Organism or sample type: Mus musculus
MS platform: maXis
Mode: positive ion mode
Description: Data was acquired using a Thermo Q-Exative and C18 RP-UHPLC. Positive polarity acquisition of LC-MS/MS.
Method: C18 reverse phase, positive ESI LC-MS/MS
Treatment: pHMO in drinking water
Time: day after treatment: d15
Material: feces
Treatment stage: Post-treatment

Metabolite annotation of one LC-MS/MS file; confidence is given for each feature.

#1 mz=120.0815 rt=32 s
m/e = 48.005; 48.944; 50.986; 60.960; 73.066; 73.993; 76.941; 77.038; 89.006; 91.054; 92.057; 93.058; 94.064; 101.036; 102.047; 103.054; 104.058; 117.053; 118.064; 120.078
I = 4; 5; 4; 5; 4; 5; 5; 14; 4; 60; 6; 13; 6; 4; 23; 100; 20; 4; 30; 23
assignment = -; -; -; -; -; -; -; C6H5+; -; C7H7+; -; -; C6H8N+; -; -; C8H7+; -; -; -; -
Call: Ion formula C8H10N+; adduct and structure open.

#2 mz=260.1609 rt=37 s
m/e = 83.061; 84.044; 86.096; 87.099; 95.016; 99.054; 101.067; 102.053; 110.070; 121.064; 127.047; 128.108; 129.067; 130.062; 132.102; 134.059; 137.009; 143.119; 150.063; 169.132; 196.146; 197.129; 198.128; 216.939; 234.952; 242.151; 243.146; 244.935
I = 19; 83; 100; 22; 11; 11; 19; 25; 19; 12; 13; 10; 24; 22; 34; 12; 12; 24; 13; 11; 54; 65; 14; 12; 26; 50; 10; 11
assignment = C4H7N2+; C4H6NO+; C5H12N+; -; -; C4H7N2O+; -; -; C5H8N3+; C8H9O+; -; C7H14NO+; C5H9N2O2+; -; C6H14NO2+; C8H8NO+; -; C7H15N2O+; -; -; C10H18N3O+; C10H17N2O2+; -; -; -; C11H20N3O3+; -; -
Call: Ion C11H22N3O4+, likely [M+H]+ of C11H21N3O4; structure open.
Chance of each structure for C11H21N3O4 [M+H]+: Gln-Leu, CC(C)CC(NC(=O)C(N)CCC(N)=O)C(=O)O 0.54; Gln-Ile, CCC(C)C(NC(=O)C(N)CCC(N)=O)C(=O)O 0.05; not listed 0.41

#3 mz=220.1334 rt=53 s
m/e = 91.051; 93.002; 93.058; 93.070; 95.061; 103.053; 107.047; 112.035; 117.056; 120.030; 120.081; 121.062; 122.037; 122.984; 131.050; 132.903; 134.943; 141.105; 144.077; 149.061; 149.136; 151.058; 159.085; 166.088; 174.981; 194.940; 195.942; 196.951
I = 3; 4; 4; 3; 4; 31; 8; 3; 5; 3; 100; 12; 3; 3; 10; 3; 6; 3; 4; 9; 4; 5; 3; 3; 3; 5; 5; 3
assignment = -; -; -; -; -; C8H7+; -; -; -; -; C8H10N+; -; -; -; C9H7O+; -; -; -; -; -; -; -; -; -; -; -; -; -
Call: Ion C13H18NO2+, likely [M+H]+ of C13H17NO2; structure open.
Chance of each structure for C13H17NO2 [M+H]+: alminoprofen, C=C(C)CNc1ccc(C(C)C(=O)O)cc1 0.11; not listed 0.89

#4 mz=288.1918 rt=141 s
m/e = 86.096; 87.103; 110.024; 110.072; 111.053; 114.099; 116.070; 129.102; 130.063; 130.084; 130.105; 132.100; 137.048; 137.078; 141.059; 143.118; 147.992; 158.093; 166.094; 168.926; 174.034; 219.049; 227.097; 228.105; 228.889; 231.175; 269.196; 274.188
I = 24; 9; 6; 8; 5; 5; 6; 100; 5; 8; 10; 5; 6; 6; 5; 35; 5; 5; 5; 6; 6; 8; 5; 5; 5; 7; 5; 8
assignment = C5H12N+; -; C5H4NO2+; -; -; -; C5H10NO2+; C6H13N2O+; -; -; -; -; -; -; -; C7H15N2O+; -; -; -; -; -; -; -; -; -; -; -; -
Call: Ion C13H26N3O4+, likely [M+H]+ of C13H25N3O4; structure open. Likely class: Carboxylic acids and derivatives.
Chance of each structure for C13H25N3O4 [M+H]+: Gly-Val-Ile, CCC(C)C(NC(=O)C(NC(=O)CN)C(C)C)C(=O)O 0.15; Val-Gly-Ile, CCC(C)C(NC(=O)CNC(=O)C(N)C(C)C)C(=O)O 0.14; Gly-Ile-Val, CCC(C)C(NC(=O)CN)C(=O)NC(C(=O)O)C(C)C 0.09; Gly-Val-Leu, CC(C)CC(NC(=O)C(NC(=O)CN)C(C)C)C(=O)O 0.05; not listed 0.57

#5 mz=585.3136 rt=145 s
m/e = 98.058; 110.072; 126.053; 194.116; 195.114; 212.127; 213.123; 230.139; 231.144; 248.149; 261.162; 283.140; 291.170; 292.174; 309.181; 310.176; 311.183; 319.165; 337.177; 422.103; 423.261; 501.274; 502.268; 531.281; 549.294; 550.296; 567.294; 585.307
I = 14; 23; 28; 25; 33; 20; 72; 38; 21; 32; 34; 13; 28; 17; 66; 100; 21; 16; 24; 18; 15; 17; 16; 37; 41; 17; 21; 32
assignment = -; -; -; -; C10H15N2O2+; -; C10H17N2O3+; C11H20NO4+; C9H19N4O3+; C11H22NO5+; C20H21+; -; C16H23N2O3+; C13H26NO6+; C16H25N2O4+; C15H24N3O4+; -; C17H23N2O4+; C17H25N2O5+; -; C21H35N4O5+; C26H37N4O6+; -; C27H39N4O7+; C27H41N4O8+; -; -; C27H45N4O10+ precursor
Call: Ion C27H45N4O10+, likely [M+H]+ of C27H44N4O10; structure open.
Chance of each structure for C27H44N4O10 [M+H]+: CC(C)CC(NCC(=O)C(O)C(O)C(O)CO)C(=O)N1CCCC1C(=O)N1CCCC1C(=O)N1CCCC1C(=O)O (in silico) 0.15; CCC(C)C(NCC(=O)C(O)C(O)C(O)CO)C(=O)N1CCCC1C(=O)N1CCCC1C(=O)N1CCCC1C(=O)O (in silico) 0.05; not listed 0.80

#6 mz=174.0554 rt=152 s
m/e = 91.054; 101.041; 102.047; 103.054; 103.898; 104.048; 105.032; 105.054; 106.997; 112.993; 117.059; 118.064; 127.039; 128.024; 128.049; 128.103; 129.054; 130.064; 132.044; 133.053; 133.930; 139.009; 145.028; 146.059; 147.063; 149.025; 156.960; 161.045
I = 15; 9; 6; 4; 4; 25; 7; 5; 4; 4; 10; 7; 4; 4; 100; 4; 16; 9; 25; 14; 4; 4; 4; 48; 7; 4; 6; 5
assignment = C7H7+; -; -; C8H7+; -; -; -; -; -; -; -; C8H8N+; -; -; C9H6N+; -; -; C9H8N+; C8H6NO+; -; -; -; C9H5O2+; C9H8NO+; -; -; -; -
Call: Ion formula C10H8NO2+; adduct and structure open. Likely class: Indoles and derivatives.
Chance of each structure for C10H9NO3 [M+H-H2O]+: (2-oxo-2,3-dihydro-1H-indol-3-yl)acetic acid, O=C(O)CC1C(O)=Nc2ccccc21 0.30; not listed 0.70

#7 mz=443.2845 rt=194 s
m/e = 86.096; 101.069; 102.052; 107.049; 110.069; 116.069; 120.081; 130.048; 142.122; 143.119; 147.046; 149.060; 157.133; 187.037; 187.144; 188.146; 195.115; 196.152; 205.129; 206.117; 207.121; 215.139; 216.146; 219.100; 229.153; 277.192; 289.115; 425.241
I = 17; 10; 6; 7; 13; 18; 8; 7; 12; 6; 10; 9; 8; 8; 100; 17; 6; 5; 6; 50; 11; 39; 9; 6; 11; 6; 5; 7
assignment = C5H12N+; -; -; C7H7O+; -; -; C8H10N+; -; C8H16NO+; -; -; C9H9O2+; C8H17N2O+; -; C9H19N2O2+; -; -; -; C7H17N4O3+; C12H16NO2+; -; C10H19N2O3+; -; -; -; C16H25N2O2+; C10H17N4O6+; -
Call: Ion C21H39N4O6+, likely [M+H]+ of C21H38N4O6; structure open.
Chance of each structure for C21H38N4O6 [M+H]+: CCC(C)C(NC(=O)C(N)C(C)O)C(=O)NC(CC(C)C)C(=O)N1CCCC1C(=O)O (in silico) 0.05; CCC(C)C(NC(=O)C(CC(C)C)NC(=O)C(N)C(C)O)C(=O)N1CCCC1C(=O)O (in silico) 0.04; CC(C)CC(NC(=O)C(N)C(C)O)C(=O)NC(CC(C)C)C(=O)N1CCCC1C(=O)O (in silico) 0.04; not listed 0.87

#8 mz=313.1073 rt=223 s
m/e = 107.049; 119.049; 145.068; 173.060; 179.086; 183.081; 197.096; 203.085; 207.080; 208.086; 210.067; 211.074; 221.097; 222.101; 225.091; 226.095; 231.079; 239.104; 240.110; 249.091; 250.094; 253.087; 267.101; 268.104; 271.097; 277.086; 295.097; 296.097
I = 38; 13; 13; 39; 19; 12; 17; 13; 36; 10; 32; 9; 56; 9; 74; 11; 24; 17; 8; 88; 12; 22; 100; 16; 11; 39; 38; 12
assignment = C7H7O+; C8H7O+; -; C11H9O2+; C14H11+; C13H11O+; C14H13O+; C16H11+; C15H11O+; -; -; -; C16H13O+; -; C15H13O2+; -; C17H11O+; -; -; C17H13O2+; -; C16H13O3+; C17H15O3+; -; C16H15O4+; C18H13O3+; C18H15O4+; -
Call: Ion C18H17O5+, likely [M+H]+ of C18H16O5; structure open.

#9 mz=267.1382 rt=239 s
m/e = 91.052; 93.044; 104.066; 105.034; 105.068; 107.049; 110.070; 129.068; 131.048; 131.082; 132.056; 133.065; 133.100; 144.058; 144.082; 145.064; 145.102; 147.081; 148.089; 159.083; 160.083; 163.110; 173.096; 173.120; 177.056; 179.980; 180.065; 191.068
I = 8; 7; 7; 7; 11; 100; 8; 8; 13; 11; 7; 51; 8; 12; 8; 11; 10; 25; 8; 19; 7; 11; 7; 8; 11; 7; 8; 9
assignment = -; -; -; C7H5O+; -; C7H7O+; -; -; C9H7O+; -; -; C9H9O+; C10H13+; -; -; C10H9O+; C11H13+; C10H11O+; -; -; -; -; C12H13O+; -; -; -; -; -
Call: Ion formula C18H19O2+; adduct and structure open.

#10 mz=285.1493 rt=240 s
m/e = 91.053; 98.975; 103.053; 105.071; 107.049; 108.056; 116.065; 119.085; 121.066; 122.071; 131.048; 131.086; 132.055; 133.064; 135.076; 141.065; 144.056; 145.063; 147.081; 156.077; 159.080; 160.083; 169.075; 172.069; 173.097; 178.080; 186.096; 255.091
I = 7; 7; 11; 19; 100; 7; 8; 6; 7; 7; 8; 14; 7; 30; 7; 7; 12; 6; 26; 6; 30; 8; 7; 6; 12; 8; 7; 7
assignment = C7H7+; -; C8H7+; C8H9+; C7H7O+; -; -; C9H11+; -; -; C9H7O+; C10H11+; -; C9H9O+; -; -; -; -; C10H11O+; -; C11H11O+; -; -; -; C12H13O+; -; -; -
Call: Ion formula C18H21O3+; adduct and structure open.
Chance of each structure: Enterodiol, OCC(Cc1cccc(O)c1)C(CO)Cc1cccc(O)c1 as [M+H-H2O]+ 0.30; Oc1cccc(CC2COCC2Cc2cccc(O)c2)c1 as [M+H]+ 0.09; not listed 0.61

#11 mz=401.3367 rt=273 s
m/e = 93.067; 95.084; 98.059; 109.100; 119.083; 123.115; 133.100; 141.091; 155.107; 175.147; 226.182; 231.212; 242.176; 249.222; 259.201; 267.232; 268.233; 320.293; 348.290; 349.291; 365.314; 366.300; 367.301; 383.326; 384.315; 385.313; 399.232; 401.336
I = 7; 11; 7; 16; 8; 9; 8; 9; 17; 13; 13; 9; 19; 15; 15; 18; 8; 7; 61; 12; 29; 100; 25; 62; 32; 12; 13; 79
assignment = C2H9N2O2+; C7H11+; C5H8NO+; C8H13+; -; -; C10H13+; C8H13O2+; C9H15O2+; C13H19+; C13H24NO2+; -; C13H24NO3+; -; C13H27N2O3+; C17H31O2+; -; C21H38NO+; C22H38NO2+; -; C22H41N2O2+; C22H40NO3+; -; C22H43N2O3+; -; -; -; C22H45N2O4+ precursor
Call: Ion C22H45N2O4+, likely [M+H]+ of C22H44N2O4; structure open.

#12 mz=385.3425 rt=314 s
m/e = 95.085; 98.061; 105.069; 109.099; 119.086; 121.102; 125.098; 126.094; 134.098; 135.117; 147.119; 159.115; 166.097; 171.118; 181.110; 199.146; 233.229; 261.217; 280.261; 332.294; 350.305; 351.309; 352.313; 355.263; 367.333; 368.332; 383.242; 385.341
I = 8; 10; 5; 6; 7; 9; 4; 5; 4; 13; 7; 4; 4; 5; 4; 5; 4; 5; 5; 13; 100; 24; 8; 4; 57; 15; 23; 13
assignment = C7H11+; C5H8NO+; C8H9+; -; C9H11+; C9H13+; -; -; -; C10H15+; -; -; -; C13H15+; -; C15H19+; -; C13H29N2O3+; -; C22H38NO+; C22H40NO2+; -; -; -; C22H43N2O2+; -; -; C22H45N2O3+ precursor
Call: Ion formula probably C22H45N2O3+.

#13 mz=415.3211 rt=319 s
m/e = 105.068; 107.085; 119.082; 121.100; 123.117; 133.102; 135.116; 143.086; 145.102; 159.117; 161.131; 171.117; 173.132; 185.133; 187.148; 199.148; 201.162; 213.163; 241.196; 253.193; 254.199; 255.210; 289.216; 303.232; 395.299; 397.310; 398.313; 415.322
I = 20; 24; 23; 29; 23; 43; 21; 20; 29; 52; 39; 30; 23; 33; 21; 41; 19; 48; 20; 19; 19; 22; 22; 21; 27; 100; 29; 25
assignment = -; C8H11+; -; C9H13+; C9H15+; C10H13+; C10H15+; C11H11+; C11H13+; C12H15+; C12H17+; C13H15+; C13H17+; C14H17+; C14H19+; C15H19+; -; C16H21+; C18H25+; C19H25+; -; C19H27+; C19H29O2+; C20H31O2+; -; C27H41O2+; -; C27H43O3+ precursor
Call: Ion formula C27H43O3+; adduct and structure open. Likely class: Steroids and steroid derivatives.

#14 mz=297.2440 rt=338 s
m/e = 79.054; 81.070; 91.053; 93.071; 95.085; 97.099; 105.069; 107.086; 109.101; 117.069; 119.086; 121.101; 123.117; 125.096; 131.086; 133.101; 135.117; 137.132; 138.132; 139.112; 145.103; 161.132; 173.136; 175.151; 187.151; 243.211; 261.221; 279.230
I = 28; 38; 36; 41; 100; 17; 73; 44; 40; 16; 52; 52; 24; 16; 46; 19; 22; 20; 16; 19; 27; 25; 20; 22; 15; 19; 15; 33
assignment = C6H7+; C6H9+; C7H7+; -; C7H11+; -; C8H9+; C8H11+; C8H13+; C9H9+; C9H11+; C9H13+; C9H15+; C8H13O+; C10H11+; C10H13+; C10H15+; C10H17+; -; C9H15O+; -; C12H17+; -; -; -; C18H27+; C18H29O+; C18H31O2+
Call: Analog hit: FA 18:2;O3 | [M+H-2H2O]+ | delta +4.0313 | +H4. That gives C18H33O3+. Treat the relationship as a lead only.

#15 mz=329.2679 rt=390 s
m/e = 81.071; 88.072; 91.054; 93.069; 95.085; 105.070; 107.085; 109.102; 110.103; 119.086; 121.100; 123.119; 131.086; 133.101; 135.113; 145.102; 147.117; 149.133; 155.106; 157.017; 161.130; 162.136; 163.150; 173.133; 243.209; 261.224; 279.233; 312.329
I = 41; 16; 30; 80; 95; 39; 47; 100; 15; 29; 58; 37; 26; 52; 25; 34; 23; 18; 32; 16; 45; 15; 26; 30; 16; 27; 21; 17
assignment = C6H9+; -; C7H7+; C7H9+; C7H11+; C8H9+; C8H11+; C8H13+; -; C9H11+; C9H13+; -; C10H11+; C10H13+; -; C11H13+; C11H15+; C11H17+; C9H15O2+; -; -; -; -; C13H17+; C18H27+; -; C18H31O2+; -
Call: Ion C19H37O4+, likely [M+H]+ of C19H36O4; structure open.

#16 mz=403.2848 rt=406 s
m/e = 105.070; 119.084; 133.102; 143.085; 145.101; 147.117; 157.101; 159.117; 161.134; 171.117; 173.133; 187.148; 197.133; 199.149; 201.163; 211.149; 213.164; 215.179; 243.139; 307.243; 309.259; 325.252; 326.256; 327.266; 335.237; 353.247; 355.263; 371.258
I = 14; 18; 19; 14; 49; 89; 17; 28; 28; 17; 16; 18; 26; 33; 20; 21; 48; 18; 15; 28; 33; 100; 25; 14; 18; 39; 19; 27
assignment = C8H9+; C9H11+; C10H13+; C11H11+; C11H13+; C11H15+; C12H13+; C12H15+; -; C13H15+; C13H17+; C14H19+; C15H17+; C15H19+; C15H21+; C16H19+; C16H21+; C16H23+; C16H19O2+; C23H31+; -; C23H33O+; -; -; C24H31O+; C24H33O2+; -; C24H35O3+
Call: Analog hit: 3-alpha-7-beta-12-keto | CC(CCC(=O)O)C1CCC2C3C(O)CC4CC(O)CCC4(C)C3CC(=O)C12C | [M+H-H2O]+ | delta +14.0157 | +CH2. Ion formula C25H39O4+. The scaffold is a hypothesis.

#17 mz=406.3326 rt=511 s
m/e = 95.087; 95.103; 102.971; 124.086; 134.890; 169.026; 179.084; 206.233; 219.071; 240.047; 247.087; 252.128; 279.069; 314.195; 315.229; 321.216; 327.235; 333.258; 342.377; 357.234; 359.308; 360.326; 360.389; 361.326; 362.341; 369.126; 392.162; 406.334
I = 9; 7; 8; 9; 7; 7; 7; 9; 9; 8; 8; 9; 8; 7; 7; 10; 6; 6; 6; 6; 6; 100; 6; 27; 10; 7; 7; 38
assignment = -; -; -; -; -; -; C14H11+; -; -; -; -; -; -; -; -; -; -; -; -; -; -; C24H42NO+; -; -; C24H44NO+; -; -; C25H44NO3+ precursor
Call: Ion formula C25H44NO3+; adduct and structure open.
